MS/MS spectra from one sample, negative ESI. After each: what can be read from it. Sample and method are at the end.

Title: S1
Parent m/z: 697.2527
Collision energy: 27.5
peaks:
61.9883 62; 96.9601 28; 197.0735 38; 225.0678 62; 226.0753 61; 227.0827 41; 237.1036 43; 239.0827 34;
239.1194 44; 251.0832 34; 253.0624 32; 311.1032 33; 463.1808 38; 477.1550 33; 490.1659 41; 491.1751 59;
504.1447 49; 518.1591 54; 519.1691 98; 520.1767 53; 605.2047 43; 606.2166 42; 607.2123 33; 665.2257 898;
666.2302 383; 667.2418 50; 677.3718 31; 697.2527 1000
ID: No confident match or formula.

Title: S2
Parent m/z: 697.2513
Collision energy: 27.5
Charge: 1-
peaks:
59.0139 109 C2H3O2-; 61.9883 38; 71.0138 72 C3H3O2-; 101.0245 38; 121.0295 42 C7H5O2-; 136.0168 192 C7H4O3-•; 137.0244 35; 151.0403 194 C8H7O3-;
177.0557 34; 269.0460 75 C15H9O5-; 281.0461 82 C16H9O5-; 284.0684 47; 296.0698 81; 299.0940 76 C17H15O5-; 311.0936 61 C18H15O5-; 339.1237 34;
442.1432 34; 449.2761 44; 472.1514 34; 475.1845 76 C21H31O12-; 487.1407 53 C28H23O8-; 490.1636 39; 502.1626 54; 505.1876 581 C29H29O8-;
506.1903 127; 517.1873 1000 C30H29O8-; 518.1912 209; 535.1998 84 C30H31O9-
ID: C36H41O14-; most likely C36H42O14 as [M-H]-. No structure assigned.
Chance of each structure for C36H42O14 [M-H]-: COc1cc(C2Oc3c(OC)cc(C4OCC5C(c6ccc(OC7OC(CO)C(O)C(O)C7O)c(OC)c6)OCC45)cc3C2CO)ccc1O (in silico): 0.11 | COc1cc(C2Oc3c(OC)cc(C4OCC5C(c6ccc(O)c(OC)c6)OCC45)cc3C2COC2OC(CO)C(O)C(O)C2O)ccc1O (in silico): 0.03 | not listed: 0.86

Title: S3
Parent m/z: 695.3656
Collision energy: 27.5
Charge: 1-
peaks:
55.0187 5 C3H3O-; 57.0344 5 C3H5O-; 58.0059 8; 59.0138 184 C2H3O2-; 60.9932 23; 71.0139 105 C3H3O2-; 72.9932 6; 73.0295 16 C3H5O2-;
83.0138 9 C4H3O2-; 85.0296 37 C4H5O2-; 87.0090 8 C3H3O3-; 89.0245 71 C3H5O3-; 95.0139 12 C5H3O2-; 96.9606 7; 101.0246 64 C4H5O3-; 111.0085 5;
113.0244 36 C5H5O3-; 119.0276 6; 119.0349 24 C4H7O4-; 269.0473 5; 407.2969 6; 453.3029 8; 533.3129 7; 615.3581 7;
631.3475 9; 633.3676 17; 677.3596 11; 695.3652 1000 C36H55O13- (precursor)
ID: Level 3: related to the [M-H]- ion of Fallaxsaponin A, CC1(C)CCC2(C(=O)O)CCC3=C(CCC4C3(C)CCC3C4(C)CC(O)C(OC4OC(CO)C(O)C(O)C4O)C3(C)C(=O)O)C2C1, with +CH2O2 (+46.0055 Da). So [M-H]- of C36H56O13. The formula is firmer than the structure. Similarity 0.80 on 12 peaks.

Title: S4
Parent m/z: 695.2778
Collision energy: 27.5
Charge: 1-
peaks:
59.0139 1000 C2H3O2-; 71.0139 233 C3H3O2-; 73.0295 279 C3H5O2-; 83.0139 79 C4H3O2-; 85.0296 40 C4H5O2-; 89.0245 95 C3H5O3-; 95.0139 21; 101.0245 278 C4H5O3-;
113.0246 94 C5H5O3-; 119.0351 53 C4H7O4-; 143.0352 27; 149.0456 57 C5H9O5-; 161.0462 100 C6H9O5-; 221.0672 30
ID: Ion formula C30H47O18-; adduct and structure open.

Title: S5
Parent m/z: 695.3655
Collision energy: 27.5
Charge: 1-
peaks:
55.0185 9 C3H3O-; 57.0344 18 C3H5O-; 59.0138 60 C2H3O2-; 61.9882 11; 71.0139 104 C3H3O2-; 72.9932 31 C2HO3-; 75.0088 139 C2H3O3-; 85.0296 137 C4H5O2-;
87.0089 46 C3H3O3-; 89.0245 20 C3H5O3-; 99.0088 36 C4H3O3-; 113.0247 119 C5H5O3-; 115.0041 16 C4H3O4-; 116.0116 15; 157.0139 9 C6H5O5-; 175.0252 18 C6H7O6-;
307.1083 12; 375.2693 13 C27H35O-; 379.3021 11 C27H39O-; 391.3015 71 C28H39O-; 392.3041 16; 453.3016 46 C29H41O4-; 471.3143 40 C29H43O5-; 472.3129 12;
519.3333 28 C30H47O7-; 631.2233 31; 632.2151 9; 695.3652 1000 C36H55O13- (precursor)
ID: C36H55O13-; most likely C36H56O13 as [M-H]-. No structure assigned.
Chance of each structure for C36H56O13 [M-H]-: CC1(C)CCC2(C(=O)O)C(O)CC3(C)C(=CCC4C5(C)CC(O)C(OC6OC(C(=O)O)C(O)C(O)C6O)C(CO)(CO)C5CCC43C)C2C1 (in silico): 0.09 | CC1(C)CCC2(C(=O)O)CCC3(C)C(=CCC4C5(C)CC(O)C(OC6OC(C(=O)O)C(O)C(O)C6O)C(CO)(CO)C5CCC43C)C2C1O (in silico): 0.08 | not listed: 0.83

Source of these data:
Study organism: Platycodon grandiflorus
Mass spectrometer: Q Exactive
Study: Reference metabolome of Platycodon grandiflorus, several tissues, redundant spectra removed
